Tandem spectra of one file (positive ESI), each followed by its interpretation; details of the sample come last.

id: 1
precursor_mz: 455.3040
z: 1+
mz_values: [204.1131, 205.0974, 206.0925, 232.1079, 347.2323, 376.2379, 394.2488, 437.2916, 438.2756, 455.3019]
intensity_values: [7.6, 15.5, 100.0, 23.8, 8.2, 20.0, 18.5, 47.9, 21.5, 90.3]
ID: Unassigned. It comes off at 2789 s.

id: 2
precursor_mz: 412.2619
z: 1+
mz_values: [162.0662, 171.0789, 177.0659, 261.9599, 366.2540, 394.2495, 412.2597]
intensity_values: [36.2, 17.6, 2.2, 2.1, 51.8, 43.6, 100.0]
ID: Not annotated. It comes off at 2793 s.

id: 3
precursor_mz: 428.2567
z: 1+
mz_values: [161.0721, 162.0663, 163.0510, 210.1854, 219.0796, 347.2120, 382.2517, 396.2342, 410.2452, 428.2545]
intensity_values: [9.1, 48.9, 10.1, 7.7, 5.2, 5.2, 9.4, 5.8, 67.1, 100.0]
ion: ["C9H9N2O+", "C8H8N3O+", "C8H7N2O2+", null, null, null, "C23H32N3O2+ (loss of CH2O2)", null, "C24H32N3O3+ (loss of H2O)", "precursor"]
ID: Ion formula C24H34N3O4+; adduct and structure open. (p = 0.97). It comes off at 2793 s.

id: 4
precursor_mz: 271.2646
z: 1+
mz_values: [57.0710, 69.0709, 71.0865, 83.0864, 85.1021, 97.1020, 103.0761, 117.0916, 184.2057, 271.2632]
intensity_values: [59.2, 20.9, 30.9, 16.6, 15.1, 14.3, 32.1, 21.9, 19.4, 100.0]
ion: ["C4H9+", "C5H9+", "C5H11+", "C6H11+ (loss of C11H24O2)", "C6H13+ (loss of C11H22O2)", "C7H13+ (loss of C10H22O2)", "C5H11O2+ (loss of C12H24)", "C6H13O2+ (loss of C11H22)", null, "precursor"]
ID: C17H35O2+; most likely C17H34O2 as [M+H]+. No structure assigned. Class: Fatty Acyls. (p = 0.98). It comes off at 2794 s.
Ranked candidates for C17H34O2 [M+H]+: Methyl hexadecanoate, CCCCCCCCCCCCCCCC(=O)OC (38%) | other (62%)

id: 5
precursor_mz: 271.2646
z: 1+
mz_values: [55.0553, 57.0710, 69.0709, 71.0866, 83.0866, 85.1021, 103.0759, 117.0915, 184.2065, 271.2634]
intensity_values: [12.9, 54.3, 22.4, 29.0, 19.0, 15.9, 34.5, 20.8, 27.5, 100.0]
ion: ["C4H7+", "C4H9+", "C5H9+", "C5H11+", "C6H11+ (loss of C11H24O2)", "C6H13+ (loss of C11H22O2)", "C5H11O2+ (loss of C12H24)", "C6H13O2+ (loss of C11H22)", null, "precursor"]
ID: C17H35O2+; most likely C17H34O2 as [M+H]+. No structure assigned. Class: Fatty Acyls. (p = 0.97). It comes off at 2796 s.
Ranked candidates for C17H34O2 [M+H]+: Methyl hexadecanoate, CCCCCCCCCCCCCCCC(=O)OC (38%) | other (62%)

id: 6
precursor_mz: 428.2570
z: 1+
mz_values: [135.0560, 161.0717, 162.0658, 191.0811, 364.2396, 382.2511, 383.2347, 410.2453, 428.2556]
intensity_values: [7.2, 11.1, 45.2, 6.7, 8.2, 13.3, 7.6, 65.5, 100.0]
ion: ["C7H7N2O+", "C9H9N2O+", null, null, "C23H30N3O+ (loss of CH2O2 + H2O)", "C23H32N3O2+ (loss of CH2O2)", "C23H31N2O3+ (loss of CH3NO)", "C24H32N3O3+ (loss of H2O)", "precursor"]
ID: Ion formula C24H34N3O4+; adduct and structure open. (p = 0.97). It comes off at 2796 s.

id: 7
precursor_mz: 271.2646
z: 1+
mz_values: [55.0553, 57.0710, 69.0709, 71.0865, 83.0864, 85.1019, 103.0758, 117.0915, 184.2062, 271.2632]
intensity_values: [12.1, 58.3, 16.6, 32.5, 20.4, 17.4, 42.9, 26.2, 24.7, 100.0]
ion: ["C4H7+", "C4H9+", "C5H9+", "C5H11+", "C6H11+ (loss of C11H24O2)", "C6H13+ (loss of C11H22O2)", "C5H11O2+ (loss of C12H24)", "C6H13O2+ (loss of C11H22)", null, "precursor"]
ID: C17H35O2+; most likely C17H34O2 as [M+H]+. No structure assigned. Class: Fatty Acyls. (p = 0.97). It comes off at 2799 s.
Ranked candidates for C17H34O2 [M+H]+: Methyl hexadecanoate, CCCCCCCCCCCCCCCC(=O)OC (37%) | other (63%)

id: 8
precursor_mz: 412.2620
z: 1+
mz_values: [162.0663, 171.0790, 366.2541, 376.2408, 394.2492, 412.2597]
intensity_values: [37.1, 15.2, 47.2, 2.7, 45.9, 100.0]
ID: No annotation. It comes off at 2799 s.

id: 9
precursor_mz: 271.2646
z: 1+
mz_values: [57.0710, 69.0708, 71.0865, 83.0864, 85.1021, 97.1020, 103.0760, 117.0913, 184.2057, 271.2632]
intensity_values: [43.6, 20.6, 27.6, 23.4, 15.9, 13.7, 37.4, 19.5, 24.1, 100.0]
ion: ["C4H9+", "C5H9+", "C5H11+", "C6H11+ (loss of C11H24O2)", "C6H13+ (loss of C11H22O2)", "C7H13+ (loss of C10H22O2)", "C5H11O2+ (loss of C12H24)", "C6H13O2+ (loss of C11H22)", null, "precursor"]
ID: C17H35O2+; most likely C17H34O2 as [M+H]+. No structure assigned. (p = 0.97). It comes off at 2800 s.
Ranked candidates for C17H34O2 [M+H]+: Methyl hexadecanoate, CCCCCCCCCCCCCCCC(=O)OC (38%) | other (62%)

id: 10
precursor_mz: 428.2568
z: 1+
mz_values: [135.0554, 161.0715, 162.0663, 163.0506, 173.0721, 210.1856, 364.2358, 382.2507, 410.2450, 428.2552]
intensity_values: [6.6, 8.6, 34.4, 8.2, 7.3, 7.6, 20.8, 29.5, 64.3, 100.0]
ion: ["C7H7N2O+", "C9H9N2O+", "C8H8N3O+", "C8H7N2O2+", "C10H9N2O+", "C13H24NO+", null, "C23H32N3O2+ (loss of CH2O2)", "C24H32N3O3+ (loss of H2O)", "precursor"]
ID: Ion formula C24H34N3O4+; adduct and structure open. (p = 0.97). It comes off at 2801 s.

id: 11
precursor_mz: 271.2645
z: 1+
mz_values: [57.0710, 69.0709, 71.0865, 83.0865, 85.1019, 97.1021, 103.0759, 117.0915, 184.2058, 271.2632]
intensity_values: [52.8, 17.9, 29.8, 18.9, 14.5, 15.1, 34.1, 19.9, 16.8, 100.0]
ion: ["C4H9+", "C5H9+", "C5H11+", "C6H11+ (loss of C11H24O2)", "C6H13+ (loss of C11H22O2)", "C7H13+ (loss of C10H22O2)", "C5H11O2+ (loss of C12H24)", "C6H13O2+ (loss of C11H22)", null, "precursor"]
ID: C17H35O2+; most likely C17H34O2 as [M+H]+. No structure assigned. Class: Fatty Acyls. (p = 0.98). It comes off at 2802 s.
Ranked candidates for C17H34O2 [M+H]+: Methyl hexadecanoate, CCCCCCCCCCCCCCCC(=O)OC (38%) | other (62%)

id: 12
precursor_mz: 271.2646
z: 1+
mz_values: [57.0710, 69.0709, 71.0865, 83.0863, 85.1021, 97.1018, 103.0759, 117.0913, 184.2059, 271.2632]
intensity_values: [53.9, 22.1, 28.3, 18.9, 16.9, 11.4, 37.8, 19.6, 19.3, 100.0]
ion: ["C4H9+", "C5H9+", "C5H11+", "C6H11+ (loss of C11H24O2)", "C6H13+ (loss of C11H22O2)", "C7H13+ (loss of C10H22O2)", "C5H11O2+ (loss of C12H24)", "C6H13O2+ (loss of C11H22)", null, "precursor"]
ID: C17H35O2+; most likely C17H34O2 as [M+H]+. No structure assigned. Class: Fatty Acyls. (p = 0.97). It comes off at 2803 s.
Ranked candidates for C17H34O2 [M+H]+: Methyl hexadecanoate, CCCCCCCCCCCCCCCC(=O)OC (38%) | other (62%)

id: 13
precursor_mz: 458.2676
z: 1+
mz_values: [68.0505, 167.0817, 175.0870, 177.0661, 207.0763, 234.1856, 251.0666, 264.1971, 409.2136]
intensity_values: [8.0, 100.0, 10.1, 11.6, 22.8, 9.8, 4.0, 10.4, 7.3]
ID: Not annotated. It comes off at 2805 s.

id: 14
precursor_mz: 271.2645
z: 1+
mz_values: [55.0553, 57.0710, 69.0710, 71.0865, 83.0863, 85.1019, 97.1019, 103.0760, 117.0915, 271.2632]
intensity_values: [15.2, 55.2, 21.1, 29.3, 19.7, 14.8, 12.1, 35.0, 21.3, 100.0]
ion: ["C4H7+", "C4H9+", "C5H9+", "C5H11+", "C6H11+ (loss of C11H24O2)", "C6H13+ (loss of C11H22O2)", "C7H13+ (loss of C10H22O2)", "C5H11O2+ (loss of C12H24)", "C6H13O2+ (loss of C11H22)", "precursor"]
ID: C17H35O2+; most likely C17H34O2 as [M+H]+. No structure assigned. Class: Fatty Acyls. (p = 0.98). It comes off at 2806 s.
Ranked candidates for C17H34O2 [M+H]+: Methyl hexadecanoate, CCCCCCCCCCCCCCCC(=O)OC (38%) | other (62%)

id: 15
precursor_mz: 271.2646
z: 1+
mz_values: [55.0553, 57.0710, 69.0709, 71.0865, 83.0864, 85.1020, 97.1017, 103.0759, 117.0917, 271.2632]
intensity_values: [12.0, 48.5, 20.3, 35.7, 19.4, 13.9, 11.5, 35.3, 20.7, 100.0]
ion: ["C4H7+", "C4H9+", "C5H9+", "C5H11+", "C6H11+ (loss of C11H24O2)", "C6H13+ (loss of C11H22O2)", "C7H13+ (loss of C10H22O2)", "C5H11O2+ (loss of C12H24)", "C6H13O2+ (loss of C11H22)", "precursor"]
ID: C17H35O2+; most likely C17H34O2 as [M+H]+. No structure assigned. Class: Fatty Acyls. (p = 0.98). It comes off at 2808 s.
Ranked candidates for C17H34O2 [M+H]+: Methyl hexadecanoate, CCCCCCCCCCCCCCCC(=O)OC (38%) | other (62%)

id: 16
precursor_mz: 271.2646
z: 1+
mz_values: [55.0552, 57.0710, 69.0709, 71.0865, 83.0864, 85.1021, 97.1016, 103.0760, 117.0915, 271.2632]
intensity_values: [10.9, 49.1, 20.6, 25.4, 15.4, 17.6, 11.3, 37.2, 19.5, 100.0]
ion: ["C4H7+", "C4H9+", "C5H9+", "C5H11+", "C6H11+ (loss of C11H24O2)", "C6H13+ (loss of C11H22O2)", "C7H13+ (loss of C10H22O2)", "C5H11O2+ (loss of C12H24)", "C6H13O2+ (loss of C11H22)", "precursor"]
ID: C17H35O2+; most likely C17H34O2 as [M+H]+. No structure assigned. Class: Fatty Acyls. (p = 0.99). It comes off at 2809 s.
Ranked candidates for C17H34O2 [M+H]+: Methyl hexadecanoate, CCCCCCCCCCCCCCCC(=O)OC (38%) | other (62%)

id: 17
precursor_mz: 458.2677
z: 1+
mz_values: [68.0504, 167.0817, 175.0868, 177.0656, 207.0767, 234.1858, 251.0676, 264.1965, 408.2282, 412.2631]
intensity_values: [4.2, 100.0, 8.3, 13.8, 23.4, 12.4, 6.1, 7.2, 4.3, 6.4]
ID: Unassigned. It comes off at 2810 s.

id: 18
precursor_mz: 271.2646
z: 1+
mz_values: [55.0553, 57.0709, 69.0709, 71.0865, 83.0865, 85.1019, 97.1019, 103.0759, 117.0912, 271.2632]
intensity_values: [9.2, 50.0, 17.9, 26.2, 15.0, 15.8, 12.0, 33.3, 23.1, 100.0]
ion: ["C4H7+", "C4H9+", "C5H9+", "C5H11+", "C6H11+ (loss of C11H24O2)", "C6H13+ (loss of C11H22O2)", "C7H13+ (loss of C10H22O2)", "C5H11O2+ (loss of C12H24)", "C6H13O2+ (loss of C11H22)", "precursor"]
ID: C17H35O2+; most likely C17H34O2 as [M+H]+. No structure assigned. Class: Fatty Acyls. (p = 0.99). It comes off at 2812 s.
Ranked candidates for C17H34O2 [M+H]+: Methyl hexadecanoate, CCCCCCCCCCCCCCCC(=O)OC (38%) | other (62%)

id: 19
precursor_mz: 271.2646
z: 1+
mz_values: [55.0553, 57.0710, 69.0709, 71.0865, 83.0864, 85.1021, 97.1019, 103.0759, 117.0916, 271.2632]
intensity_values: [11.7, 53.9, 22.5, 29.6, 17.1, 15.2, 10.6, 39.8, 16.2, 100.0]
ion: ["C4H7+", "C4H9+", "C5H9+", "C5H11+", "C6H11+ (loss of C11H24O2)", "C6H13+ (loss of C11H22O2)", "C7H13+ (loss of C10H22O2)", "C5H11O2+ (loss of C12H24)", "C6H13O2+ (loss of C11H22)", "precursor"]
ID: C17H35O2+; most likely C17H34O2 as [M+H]+. No structure assigned. Class: Fatty Acyls. (p = 0.99). It comes off at 2814 s.
Ranked candidates for C17H34O2 [M+H]+: Methyl hexadecanoate, CCCCCCCCCCCCCCCC(=O)OC (38%) | other (62%)

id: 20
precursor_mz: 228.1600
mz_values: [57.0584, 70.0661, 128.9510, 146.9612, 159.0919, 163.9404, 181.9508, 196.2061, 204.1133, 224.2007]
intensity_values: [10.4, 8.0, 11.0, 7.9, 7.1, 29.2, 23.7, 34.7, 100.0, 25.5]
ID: Not annotated. It comes off at 2814 s.

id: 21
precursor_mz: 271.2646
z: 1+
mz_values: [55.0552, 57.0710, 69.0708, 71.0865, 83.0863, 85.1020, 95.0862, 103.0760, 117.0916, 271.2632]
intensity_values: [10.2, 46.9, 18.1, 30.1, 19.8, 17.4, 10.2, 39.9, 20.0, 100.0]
ion: ["C4H7+", "C4H9+", "C5H9+", "C5H11+", "C6H11+ (loss of C11H24O2)", "C6H13+ (loss of C11H22O2)", "C7H11+ (loss of C10H24O2)", "C5H11O2+ (loss of C12H24)", "C6H13O2+ (loss of C11H22)", "precursor"]
ID: C17H35O2+; most likely C17H34O2 as [M+H]+. No structure assigned. Class: Fatty Acyls. (p = 0.99). It comes off at 2815 s.
Ranked candidates for C17H34O2 [M+H]+: Methyl hexadecanoate, CCCCCCCCCCCCCCCC(=O)OC (38%) | other (62%)

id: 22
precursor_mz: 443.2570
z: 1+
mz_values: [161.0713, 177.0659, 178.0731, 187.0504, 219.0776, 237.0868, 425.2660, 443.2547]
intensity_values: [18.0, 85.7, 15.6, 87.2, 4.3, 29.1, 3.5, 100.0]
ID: Unassigned. It comes off at 2817 s.

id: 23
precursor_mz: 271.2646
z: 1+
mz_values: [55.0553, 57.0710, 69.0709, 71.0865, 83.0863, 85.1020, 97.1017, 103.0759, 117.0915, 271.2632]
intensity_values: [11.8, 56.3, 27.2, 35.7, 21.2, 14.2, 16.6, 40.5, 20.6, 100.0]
ion: ["C4H7+", "C4H9+", "C5H9+", "C5H11+", "C6H11+ (loss of C11H24O2)", "C6H13+ (loss of C11H22O2)", "C7H13+ (loss of C10H22O2)", "C5H11O2+ (loss of C12H24)", "C6H13O2+ (loss of C11H22)", "precursor"]
ID: C17H35O2+; most likely C17H34O2 as [M+H]+. No structure assigned. Class: Fatty Acyls. (p = 0.98). It comes off at 2819 s.
Ranked candidates for C17H34O2 [M+H]+: Methyl hexadecanoate, CCCCCCCCCCCCCCCC(=O)OC (38%) | other (62%)

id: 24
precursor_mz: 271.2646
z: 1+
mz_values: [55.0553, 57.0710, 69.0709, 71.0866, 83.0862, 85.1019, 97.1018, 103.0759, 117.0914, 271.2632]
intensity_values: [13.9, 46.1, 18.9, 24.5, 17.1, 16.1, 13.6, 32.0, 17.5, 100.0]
ion: ["C4H7+", "C4H9+", "C5H9+", "C5H11+", "C6H11+ (loss of C11H24O2)", "C6H13+ (loss of C11H22O2)", "C7H13+ (loss of C10H22O2)", "C5H11O2+ (loss of C12H24)", "C6H13O2+ (loss of C11H22)", "precursor"]
ID: C17H35O2+; most likely C17H34O2 as [M+H]+. No structure assigned. Class: Fatty Acyls. (p = 0.99). It comes off at 2820 s.
Ranked candidates for C17H34O2 [M+H]+: Methyl hexadecanoate, CCCCCCCCCCCCCCCC(=O)OC (38%) | other (62%)

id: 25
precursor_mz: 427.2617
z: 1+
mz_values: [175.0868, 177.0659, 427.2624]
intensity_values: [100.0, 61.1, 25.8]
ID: Unknown. It comes off at 2822 s.

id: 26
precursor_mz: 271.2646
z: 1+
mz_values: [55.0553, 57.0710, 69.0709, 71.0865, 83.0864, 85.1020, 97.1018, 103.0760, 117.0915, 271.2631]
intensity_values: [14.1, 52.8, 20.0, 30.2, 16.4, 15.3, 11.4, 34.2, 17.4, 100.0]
ion: ["C4H7+", "C4H9+", "C5H9+", "C5H11+", "C6H11+ (loss of C11H24O2)", "C6H13+ (loss of C11H22O2)", "C7H13+ (loss of C10H22O2)", "C5H11O2+ (loss of C12H24)", "C6H13O2+ (loss of C11H22)", "precursor"]
ID: C17H35O2+; most likely C17H34O2 as [M+H]+. No structure assigned. Class: Fatty Acyls. (p = 0.98). It comes off at 2823 s.
Ranked candidates for C17H34O2 [M+H]+: Methyl hexadecanoate, CCCCCCCCCCCCCCCC(=O)OC (38%) | other (62%)

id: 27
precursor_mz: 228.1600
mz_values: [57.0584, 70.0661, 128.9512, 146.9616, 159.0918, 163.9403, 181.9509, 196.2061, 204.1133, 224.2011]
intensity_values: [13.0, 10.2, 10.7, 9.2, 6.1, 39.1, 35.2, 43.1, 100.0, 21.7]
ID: No confident match or formula. It comes off at 2825 s.

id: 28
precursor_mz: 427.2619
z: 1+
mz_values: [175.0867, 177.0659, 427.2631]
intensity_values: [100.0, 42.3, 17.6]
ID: Not annotated. It comes off at 2825 s.

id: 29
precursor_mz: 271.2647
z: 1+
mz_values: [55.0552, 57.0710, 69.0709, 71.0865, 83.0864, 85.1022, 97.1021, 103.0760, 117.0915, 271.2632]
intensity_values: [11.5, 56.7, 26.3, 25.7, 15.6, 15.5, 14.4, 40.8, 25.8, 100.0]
ion: ["C4H7+", "C4H9+", "C5H9+", "C5H11+", "C6H11+ (loss of C11H24O2)", "C6H13+ (loss of C11H22O2)", "C7H13+ (loss of C10H22O2)", "C5H11O2+ (loss of C12H24)", "C6H13O2+ (loss of C11H22)", "precursor"]
ID: C17H35O2+; most likely C17H34O2 as [M+H]+. No structure assigned. Class: Fatty Acyls. (p = 0.98). It comes off at 2826 s.
Ranked candidates for C17H34O2 [M+H]+: Methyl hexadecanoate, CCCCCCCCCCCCCCCC(=O)OC (38%) | other (62%)

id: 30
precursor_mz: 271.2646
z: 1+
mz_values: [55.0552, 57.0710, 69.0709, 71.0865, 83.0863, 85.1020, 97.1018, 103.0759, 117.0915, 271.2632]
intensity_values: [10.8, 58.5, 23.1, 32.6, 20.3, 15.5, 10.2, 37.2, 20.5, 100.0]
ion: ["C4H7+", "C4H9+", "C5H9+", "C5H11+", "C6H11+ (loss of C11H24O2)", "C6H13+ (loss of C11H22O2)", "C7H13+ (loss of C10H22O2)", "C5H11O2+ (loss of C12H24)", "C6H13O2+ (loss of C11H22)", "precursor"]
ID: C17H35O2+; most likely C17H34O2 as [M+H]+. No structure assigned. (p = 0.99). It comes off at 2829 s.
Ranked candidates for C17H34O2 [M+H]+: Methyl hexadecanoate, CCCCCCCCCCCCCCCC(=O)OC (38%) | other (62%)

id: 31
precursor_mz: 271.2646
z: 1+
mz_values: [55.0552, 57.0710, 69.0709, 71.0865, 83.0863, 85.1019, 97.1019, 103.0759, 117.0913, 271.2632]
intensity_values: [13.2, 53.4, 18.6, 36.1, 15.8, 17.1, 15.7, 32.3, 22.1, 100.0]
ion: ["C4H7+", "C4H9+", "C5H9+", "C5H11+", "C6H11+ (loss of C11H24O2)", "C6H13+ (loss of C11H22O2)", "C7H13+ (loss of C10H22O2)", "C5H11O2+ (loss of C12H24)", "C6H13O2+ (loss of C11H22)", "precursor"]
ID: C17H35O2+; most likely C17H34O2 as [M+H]+. No structure assigned. Class: Fatty Acyls. (p = 0.99). It comes off at 2831 s.
Ranked candidates for C17H34O2 [M+H]+: Methyl hexadecanoate, CCCCCCCCCCCCCCCC(=O)OC (38%) | other (62%)

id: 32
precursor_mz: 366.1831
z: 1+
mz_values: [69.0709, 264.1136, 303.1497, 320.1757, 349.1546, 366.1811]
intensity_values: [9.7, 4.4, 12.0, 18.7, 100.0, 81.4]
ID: Not annotated. It comes off at 2832 s.

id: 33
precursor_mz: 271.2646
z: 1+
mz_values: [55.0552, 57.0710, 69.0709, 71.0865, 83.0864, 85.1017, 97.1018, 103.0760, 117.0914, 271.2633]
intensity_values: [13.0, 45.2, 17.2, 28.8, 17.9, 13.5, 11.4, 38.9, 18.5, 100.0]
ion: ["C4H7+", "C4H9+", "C5H9+", "C5H11+", "C6H11+ (loss of C11H24O2)", "C6H13+ (loss of C11H22O2)", "C7H13+ (loss of C10H22O2)", "C5H11O2+ (loss of C12H24)", "C6H13O2+ (loss of C11H22)", "precursor"]
ID: C17H35O2+; most likely C17H34O2 as [M+H]+. No structure assigned. Class: Fatty Acyls. (p = 0.98). It comes off at 2833 s.
Ranked candidates for C17H34O2 [M+H]+: Methyl hexadecanoate, CCCCCCCCCCCCCCCC(=O)OC (38%) | other (62%)

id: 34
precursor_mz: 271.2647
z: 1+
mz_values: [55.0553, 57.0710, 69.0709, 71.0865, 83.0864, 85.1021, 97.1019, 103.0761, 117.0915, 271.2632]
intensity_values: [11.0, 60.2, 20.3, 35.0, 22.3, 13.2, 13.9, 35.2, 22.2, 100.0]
ion: ["C4H7+", "C4H9+", "C5H9+", "C5H11+", "C6H11+ (loss of C11H24O2)", "C6H13+ (loss of C11H22O2)", "C7H13+ (loss of C10H22O2)", "C5H11O2+ (loss of C12H24)", "C6H13O2+ (loss of C11H22)", "precursor"]
ID: C17H35O2+; most likely C17H34O2 as [M+H]+. No structure assigned. (p = 0.98). It comes off at 2834 s.
Ranked candidates for C17H34O2 [M+H]+: Methyl hexadecanoate, CCCCCCCCCCCCCCCC(=O)OC (38%) | other (62%)

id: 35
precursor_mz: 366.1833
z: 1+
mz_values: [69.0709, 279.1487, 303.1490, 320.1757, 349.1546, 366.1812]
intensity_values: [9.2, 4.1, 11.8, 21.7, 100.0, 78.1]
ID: Unassigned. It comes off at 2836 s.

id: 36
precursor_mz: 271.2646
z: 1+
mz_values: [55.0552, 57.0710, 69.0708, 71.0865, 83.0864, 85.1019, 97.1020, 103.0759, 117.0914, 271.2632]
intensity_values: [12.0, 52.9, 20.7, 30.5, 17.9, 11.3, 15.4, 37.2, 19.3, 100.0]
ion: ["C4H7+", "C4H9+", "C5H9+", "C5H11+", "C6H11+ (loss of C11H24O2)", "C6H13+ (loss of C11H22O2)", "C7H13+ (loss of C10H22O2)", "C5H11O2+ (loss of C12H24)", "C6H13O2+ (loss of C11H22)", "precursor"]
ID: C17H35O2+; most likely C17H34O2 as [M+H]+. No structure assigned. (p = 0.99). It comes off at 2836 s.
Ranked candidates for C17H34O2 [M+H]+: Methyl hexadecanoate, CCCCCCCCCCCCCCCC(=O)OC (38%) | other (62%)

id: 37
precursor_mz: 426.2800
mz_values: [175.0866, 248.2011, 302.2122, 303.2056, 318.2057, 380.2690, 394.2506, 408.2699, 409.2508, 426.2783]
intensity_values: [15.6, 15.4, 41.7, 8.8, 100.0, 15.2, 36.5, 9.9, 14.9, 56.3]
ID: Unassigned. It comes off at 2839 s.

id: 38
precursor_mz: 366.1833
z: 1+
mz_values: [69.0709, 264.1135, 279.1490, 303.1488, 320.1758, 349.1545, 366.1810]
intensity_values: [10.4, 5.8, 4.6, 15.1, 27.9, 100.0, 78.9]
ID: No confident match or formula. It comes off at 2842 s.

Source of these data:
Organism: Streptomyces coelicolor
Mass spectrometer: Diones UltiMate 3000
Preparation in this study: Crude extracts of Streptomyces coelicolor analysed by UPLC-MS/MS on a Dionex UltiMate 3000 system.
Study: Streptomyces data August 2019
